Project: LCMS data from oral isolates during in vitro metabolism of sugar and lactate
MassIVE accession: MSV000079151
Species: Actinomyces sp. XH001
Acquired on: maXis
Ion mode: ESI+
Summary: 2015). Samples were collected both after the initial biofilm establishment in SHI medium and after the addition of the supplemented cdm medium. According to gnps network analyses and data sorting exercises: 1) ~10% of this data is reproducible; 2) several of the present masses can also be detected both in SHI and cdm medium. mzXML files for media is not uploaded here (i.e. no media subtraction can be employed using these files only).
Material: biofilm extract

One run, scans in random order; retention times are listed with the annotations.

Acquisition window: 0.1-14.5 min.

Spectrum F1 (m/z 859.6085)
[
peak_mz 150.1271 h 2
peak_mz 189.0153 h 3
peak_mz 315.1533 h 5 assignment C17H24NaO4+
peak_mz 439.2806 h 2
peak_mz 441.2971 h 100
peak_mz 442.2983 h 33
peak_mz 443.3037 h 11
peak_mz 466.5271 h 3
peak_mz 471.1027 h 4
peak_mz 859.5964 h 4 assignment precursor
]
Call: Composition C52H84NaO8+; not identified further. RT 13.6 min.

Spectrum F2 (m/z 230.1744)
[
peak_mz 93.0671 h 6
peak_mz 98.0589 h 6 assignment C5H8NO+
peak_mz 107.0825 h 11
peak_mz 114.0925 h 7 assignment C6H12NO+
peak_mz 121.1018 h 6 assignment C9H13+
peak_mz 123.1162 h 6 assignment C9H15+
peak_mz 125.0671 h 7
peak_mz 133.1091 h 8
peak_mz 137.1204 h 7
peak_mz 149.1331 h 15 assignment C11H17+ loss of CH7NO3
peak_mz 166.1582 h 14 assignment C11H20N+ loss of CH2O2 + H2O
peak_mz 167.1361 h 6
peak_mz 167.9194 h 6
peak_mz 176.1439 h 6 assignment C12H18N+ loss of 3 H2O
peak_mz 183.1322 h 6
peak_mz 184.1680 h 18 assignment C11H22NO+ loss of CH2O2
peak_mz 194.1539 h 30 assignment C12H20NO+ loss of 2 H2O
peak_mz 195.1391 h 10 assignment C12H19O2+ loss of H2O + NH3
peak_mz 195.1579 h 15
peak_mz 210.7944 h 6
peak_mz 212.1639 h 100 assignment C12H22NO2+ loss of H2O
peak_mz 213.1708 h 23
]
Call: Best ion formula, uncertain: C12H24NO3+. RT 5.5 min.

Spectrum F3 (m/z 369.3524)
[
peak_mz 95.0849 h 7 assignment C7H11+
peak_mz 105.0696 h 7 assignment C8H9+
peak_mz 107.0874 h 11
peak_mz 109.1015 h 6 assignment C8H13+
peak_mz 119.0858 h 10 assignment C9H11+
peak_mz 123.1146 h 5
peak_mz 135.1151 h 17 assignment C10H15+
peak_mz 145.0993 h 6 assignment C11H13+
peak_mz 147.1162 h 29 assignment C11H15+
peak_mz 149.1312 h 7 assignment C11H17+
peak_mz 161.1320 h 29 assignment C12H17+
peak_mz 163.1474 h 5 assignment C12H19+
peak_mz 175.1490 h 7 assignment C13H19+
peak_mz 201.1673 h 9
peak_mz 203.1805 h 7 assignment C15H23+
peak_mz 205.1942 h 5 assignment C15H25+
peak_mz 215.1824 h 11
peak_mz 229.1956 h 7 assignment C17H25+
peak_mz 230.1992 h 6
peak_mz 233.2229 h 8
peak_mz 327.2255 h 7
peak_mz 369.3503 h 100 assignment precursor
]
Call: Composition C27H45+; not identified further. Likely class: Steroids and steroid derivatives. RT 11.6 min.

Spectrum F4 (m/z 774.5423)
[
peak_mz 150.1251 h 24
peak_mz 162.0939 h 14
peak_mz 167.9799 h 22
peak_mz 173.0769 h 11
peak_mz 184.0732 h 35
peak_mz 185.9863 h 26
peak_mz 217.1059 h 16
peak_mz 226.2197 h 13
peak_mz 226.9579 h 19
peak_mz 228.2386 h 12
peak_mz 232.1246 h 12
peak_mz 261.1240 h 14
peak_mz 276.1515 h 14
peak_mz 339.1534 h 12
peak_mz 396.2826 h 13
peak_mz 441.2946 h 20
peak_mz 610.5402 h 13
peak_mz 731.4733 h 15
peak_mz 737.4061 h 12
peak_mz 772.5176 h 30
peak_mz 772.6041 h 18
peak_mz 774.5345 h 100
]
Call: The ion is best explained as C45H77NO7P+. RT 13.6 min.

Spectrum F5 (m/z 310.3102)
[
peak_mz 97.1030 h 4
peak_mz 107.0838 h 4 assignment C8H11+
peak_mz 111.0791 h 5 assignment C7H11O+
peak_mz 111.1143 h 4
peak_mz 125.0983 h 3
peak_mz 128.1062 h 4 assignment C7H14NO+
peak_mz 135.1169 h 6 assignment C10H15+
peak_mz 139.1133 h 4 assignment C9H15O+
peak_mz 149.1329 h 8 assignment C11H17+
peak_mz 153.1257 h 5 assignment C10H17O+
peak_mz 156.1399 h 4
peak_mz 191.1792 h 4
peak_mz 195.1686 h 5
peak_mz 198.1875 h 6
peak_mz 212.2027 h 5 assignment C13H26NO+ loss of C7H14
peak_mz 226.2124 h 4
peak_mz 254.2467 h 5 assignment C16H32NO+ loss of C4H8
peak_mz 275.2729 h 22 assignment C20H35+ loss of H2O + NH3
peak_mz 276.2731 h 5
peak_mz 293.2845 h 24 assignment C20H37O+ loss of NH3
peak_mz 294.2881 h 4
peak_mz 310.3104 h 100 assignment precursor
]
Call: Best ion formula, uncertain: C20H40NO+. RT 12.6 min.

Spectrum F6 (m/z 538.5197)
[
peak_mz 103.8678 h 5
peak_mz 144.1415 h 5
peak_mz 254.2463 h 5 assignment C16H32NO+
peak_mz 268.3006 h 6 assignment C18H38N+
peak_mz 282.2786 h 100 assignment C18H36NO+
peak_mz 283.2829 h 20
peak_mz 284.2717 h 5
peak_mz 300.2873 h 58 assignment C18H38NO2+
peak_mz 301.2892 h 19
peak_mz 302.2941 h 6
peak_mz 310.3185 h 10
peak_mz 330.9363 h 5
peak_mz 453.3240 h 5
peak_mz 464.4037 h 5
peak_mz 495.2293 h 5
peak_mz 496.3727 h 6
peak_mz 507.3088 h 5
peak_mz 535.5045 h 5
peak_mz 535.6102 h 5
peak_mz 536.5201 h 18
peak_mz 536.6080 h 32
peak_mz 538.5237 h 14 assignment precursor
]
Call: Composition C34H68NO3+; not identified further. RT 13.2 min.

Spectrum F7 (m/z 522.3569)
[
peak_mz 125.0005 h 12 assignment C2H6O4P+
peak_mz 172.1197 h 9
peak_mz 184.0734 h 100
peak_mz 189.0206 h 11
peak_mz 217.1027 h 12 assignment C17H13+
peak_mz 242.2878 h 9
peak_mz 280.0441 h 11
peak_mz 324.7657 h 10
peak_mz 324.9845 h 11
peak_mz 326.2091 h 10 assignment C14H33NO5P+
peak_mz 362.8521 h 11
peak_mz 381.8913 h 9
peak_mz 455.9798 h 9
peak_mz 459.3048 h 9
peak_mz 459.9022 h 9
peak_mz 466.9326 h 18
peak_mz 476.8326 h 11
peak_mz 479.4959 h 11
peak_mz 480.3199 h 9
peak_mz 504.3494 h 11 assignment C26H51NO6P+ loss of H2O
peak_mz 505.3421 h 17
peak_mz 522.3533 h 66 assignment precursor
]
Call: Composition C26H53NO7P+; not identified further. Likely class: Glycerophospholipids. RT 9.2 min.

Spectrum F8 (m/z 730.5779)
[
peak_mz 124.9993 h 8 assignment C2H6O4P+
peak_mz 151.1465 h 3
peak_mz 163.1454 h 4
peak_mz 172.1106 h 4
peak_mz 184.0721 h 100 assignment C5H15NO4P+
peak_mz 185.0783 h 6
peak_mz 186.0799 h 4
peak_mz 200.1717 h 5
peak_mz 211.0752 h 4 assignment C14H11O2+
peak_mz 307.3041 h 4
peak_mz 308.2962 h 5 assignment C20H38NO+
peak_mz 309.2970 h 6
peak_mz 356.0269 h 4
peak_mz 423.2995 h 4
peak_mz 510.9053 h 4
peak_mz 523.5329 h 4
peak_mz 552.0948 h 3
peak_mz 589.5563 h 35 assignment C39H73O3+
peak_mz 590.5574 h 23 assignment C35H77NO3P+
peak_mz 591.5674 h 10
peak_mz 619.0273 h 4
peak_mz 730.5704 h 13 assignment precursor
]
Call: Composition C41H81NO7P+; not identified further. RT 11.6 min.
